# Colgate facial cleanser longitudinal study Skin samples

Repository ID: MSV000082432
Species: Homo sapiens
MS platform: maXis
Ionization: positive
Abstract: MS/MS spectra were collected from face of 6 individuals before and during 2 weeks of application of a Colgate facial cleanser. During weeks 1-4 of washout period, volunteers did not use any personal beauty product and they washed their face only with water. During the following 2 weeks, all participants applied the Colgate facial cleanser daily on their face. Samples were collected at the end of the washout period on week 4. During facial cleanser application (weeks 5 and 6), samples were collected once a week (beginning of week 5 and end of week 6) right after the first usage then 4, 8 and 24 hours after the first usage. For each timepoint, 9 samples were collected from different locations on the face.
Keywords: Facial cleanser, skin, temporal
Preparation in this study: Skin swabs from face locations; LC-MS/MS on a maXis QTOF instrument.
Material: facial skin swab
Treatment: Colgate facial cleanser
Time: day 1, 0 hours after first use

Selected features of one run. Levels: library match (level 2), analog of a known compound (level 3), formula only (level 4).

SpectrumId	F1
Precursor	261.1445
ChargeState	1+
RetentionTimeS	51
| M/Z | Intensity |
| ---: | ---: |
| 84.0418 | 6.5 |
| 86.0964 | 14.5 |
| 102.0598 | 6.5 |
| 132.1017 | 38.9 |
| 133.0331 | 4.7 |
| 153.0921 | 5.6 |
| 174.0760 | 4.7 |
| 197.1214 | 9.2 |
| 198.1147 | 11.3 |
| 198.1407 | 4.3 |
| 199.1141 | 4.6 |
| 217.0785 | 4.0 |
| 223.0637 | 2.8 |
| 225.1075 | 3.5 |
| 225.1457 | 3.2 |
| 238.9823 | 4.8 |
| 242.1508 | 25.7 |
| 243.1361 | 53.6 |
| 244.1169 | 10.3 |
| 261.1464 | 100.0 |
Ion C11H21N2O5+, likely [M+H]+ of C11H20N2O5; structure open. Class: Carboxylic acids and derivatives.
Assigned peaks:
86.0964 = C5H12N+
132.1017 = C6H14NO2+
153.0921 = C9H13O2+
174.0760 = C7H12NO4+
198.1147 = C10H16NO3+
243.1361 = C11H19N2O4+
261.1464 = precursor
Candidates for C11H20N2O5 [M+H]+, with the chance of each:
gamma-Glutamylleucine, CC(C)CC(NC(=O)CCC(N)C(=O)O)C(=O)O: 0.18
gamma-Glu-Ile, CCC(C)C(NC(=O)CCC(N)C(=O)O)C(=O)O: 0.10
CCC(C)(CNC(=O)C(N)CCC(=O)O)C(=O)O: 0.08
Glu-Leu, CC(C)CC(NC(=O)C(N)CCC(=O)O)C(=O)O: 0.07
2-[(2-amino-4-carboxybutanoyl)amino]hexanoic acid, CCCCC(NC(=O)C(N)CCC(=O)O)C(=O)O: 0.06
something else: 0.51

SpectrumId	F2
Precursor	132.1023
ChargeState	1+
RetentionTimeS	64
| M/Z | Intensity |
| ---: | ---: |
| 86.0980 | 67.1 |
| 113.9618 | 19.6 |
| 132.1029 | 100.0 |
Ion C6H14NO2+, likely [M+H]+ of C6H13NO2; structure open.
Assigned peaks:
86.0980 = C5H12N+
132.1029 = precursor
Candidates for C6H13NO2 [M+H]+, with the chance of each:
Leucine, CC(C)CC(N)C(=O)O: 0.25
Isoleucine, CCC(C)C(N)C(=O)O: 0.11
something else: 0.64

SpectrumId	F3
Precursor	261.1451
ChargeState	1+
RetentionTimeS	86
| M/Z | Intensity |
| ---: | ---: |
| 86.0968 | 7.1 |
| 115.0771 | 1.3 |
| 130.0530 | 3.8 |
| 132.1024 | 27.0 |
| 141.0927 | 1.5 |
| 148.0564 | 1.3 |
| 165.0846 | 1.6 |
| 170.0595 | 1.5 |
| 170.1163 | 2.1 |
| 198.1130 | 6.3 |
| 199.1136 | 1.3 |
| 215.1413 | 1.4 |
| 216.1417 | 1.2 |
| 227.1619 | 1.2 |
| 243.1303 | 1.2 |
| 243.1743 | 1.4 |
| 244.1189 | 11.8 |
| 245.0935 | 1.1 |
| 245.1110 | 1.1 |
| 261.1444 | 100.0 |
C11H20N2O5, [M+H]+: gamma-Glutamylleucine or an isomer (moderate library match). CC(C)CC(N=C(O)CCC(N)C(=O)O)C(=O)O.
Assigned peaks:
86.0968 = C5H12N+
132.1024 = C6H14NO2+
198.1130 = C10H16NO3+
244.1189 = C11H18NO5+
261.1444 = precursor

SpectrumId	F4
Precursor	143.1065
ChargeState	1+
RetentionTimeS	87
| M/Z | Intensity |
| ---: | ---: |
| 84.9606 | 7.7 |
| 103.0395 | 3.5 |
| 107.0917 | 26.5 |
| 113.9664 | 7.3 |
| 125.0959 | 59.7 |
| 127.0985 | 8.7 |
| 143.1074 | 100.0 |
Ion C8H15O2+, likely [M+H]+ of C8H14O2; structure open.
Assigned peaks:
125.0959 = C8H13O+
143.1074 = precursor
Candidates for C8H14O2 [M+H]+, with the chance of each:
CCCC1CCCC(=O)O1: 0.14
gamma-Octanolactone, CCCCC1CCC(=O)O1: 0.10
something else: 0.76

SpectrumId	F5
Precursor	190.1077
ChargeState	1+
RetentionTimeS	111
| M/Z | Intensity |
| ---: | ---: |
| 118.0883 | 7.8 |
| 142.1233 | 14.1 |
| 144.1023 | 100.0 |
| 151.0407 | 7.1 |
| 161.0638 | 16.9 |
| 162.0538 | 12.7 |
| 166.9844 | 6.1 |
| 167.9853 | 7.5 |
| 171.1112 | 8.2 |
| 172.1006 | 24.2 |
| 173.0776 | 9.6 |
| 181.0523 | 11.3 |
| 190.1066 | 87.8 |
Ion formula C8H16NO4+; adduct and structure open.
Assigned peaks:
144.1023 = C7H14NO2+
190.1066 = precursor

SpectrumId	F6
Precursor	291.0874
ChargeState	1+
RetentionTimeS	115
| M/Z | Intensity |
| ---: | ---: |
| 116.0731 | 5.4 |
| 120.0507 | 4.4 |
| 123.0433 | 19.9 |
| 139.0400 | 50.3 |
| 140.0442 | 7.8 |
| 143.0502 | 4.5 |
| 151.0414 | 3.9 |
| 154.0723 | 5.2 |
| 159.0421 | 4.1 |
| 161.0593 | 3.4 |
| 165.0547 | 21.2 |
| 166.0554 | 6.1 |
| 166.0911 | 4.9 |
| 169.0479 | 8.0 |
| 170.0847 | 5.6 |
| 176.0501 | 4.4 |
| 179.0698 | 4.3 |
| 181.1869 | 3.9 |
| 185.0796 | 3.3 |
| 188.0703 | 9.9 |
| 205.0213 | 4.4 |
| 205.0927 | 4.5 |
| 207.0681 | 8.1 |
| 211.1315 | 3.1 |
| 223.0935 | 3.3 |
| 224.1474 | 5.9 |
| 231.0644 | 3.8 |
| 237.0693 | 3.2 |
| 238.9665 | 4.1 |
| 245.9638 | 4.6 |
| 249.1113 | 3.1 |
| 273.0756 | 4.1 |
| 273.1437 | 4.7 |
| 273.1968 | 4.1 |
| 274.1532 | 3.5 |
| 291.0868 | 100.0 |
Ion formula C15H15O6+; adduct and structure open.
Assigned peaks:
123.0433 = C7H7O2+
139.0400 = C7H7O3+
143.0502 = C10H7O+
161.0593 = C10H9O2+
165.0547 = C9H9O3+
179.0698 = C10H11O3+
231.0644 = C13H11O4+
273.0756 = C15H13O5+
291.0868 = precursor
Candidates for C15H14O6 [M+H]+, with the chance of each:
epicatechin, Oc1cc(O)c2c(c1)OC(c1ccc(O)c(O)c1)C(O)C2: 0.25
3`,4,4`,5,7-Pentahydroxyflavan, Oc1cc(O)c2c(c1)OC(c1ccc(O)c(O)c1)CC2O: 0.03
something else: 0.72

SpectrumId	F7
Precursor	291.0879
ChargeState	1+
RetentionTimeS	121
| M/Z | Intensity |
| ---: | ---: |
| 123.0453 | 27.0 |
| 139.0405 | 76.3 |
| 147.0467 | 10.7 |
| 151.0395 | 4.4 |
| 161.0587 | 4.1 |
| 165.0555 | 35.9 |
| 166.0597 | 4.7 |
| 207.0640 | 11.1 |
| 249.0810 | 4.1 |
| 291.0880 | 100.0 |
Level 2: epicatechin | C15H14O6 | [M+H]+ | c1(O)cc(O)cc2c1CC(O)C(c1ccc(O)c(O)c1)O2 Could also be 3`,4,4`,5,7-Pentahydroxyflavan (Oc1cc(O)c2c(c1)OC(c1ccc(O)c(O)c1)CC2O).
Assigned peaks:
123.0453 = C7H7O2+
139.0405 = C7H7O3+
151.0395 = C8H7O3+
165.0555 = C9H9O3+

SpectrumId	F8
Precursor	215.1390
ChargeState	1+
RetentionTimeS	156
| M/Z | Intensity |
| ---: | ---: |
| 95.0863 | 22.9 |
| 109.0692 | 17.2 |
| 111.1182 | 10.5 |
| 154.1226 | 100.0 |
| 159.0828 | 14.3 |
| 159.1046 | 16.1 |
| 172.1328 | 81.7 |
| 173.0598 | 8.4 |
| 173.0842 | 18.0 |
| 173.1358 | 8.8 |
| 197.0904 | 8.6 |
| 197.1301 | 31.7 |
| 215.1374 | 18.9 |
Ion C10H19N2O3+, likely [M+H]+ of C10H18N2O3; structure open.
Assigned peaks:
95.0863 = C7H11+
111.1182 = C8H15+
154.1226 = C9H16NO+
172.1328 = C9H18NO2+
197.1301 = C10H17N2O2+
Candidates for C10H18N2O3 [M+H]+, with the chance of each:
Dethiobiotin, CC1NC(=O)NC1CCCCCC(=O)O: 0.24
something else: 0.76
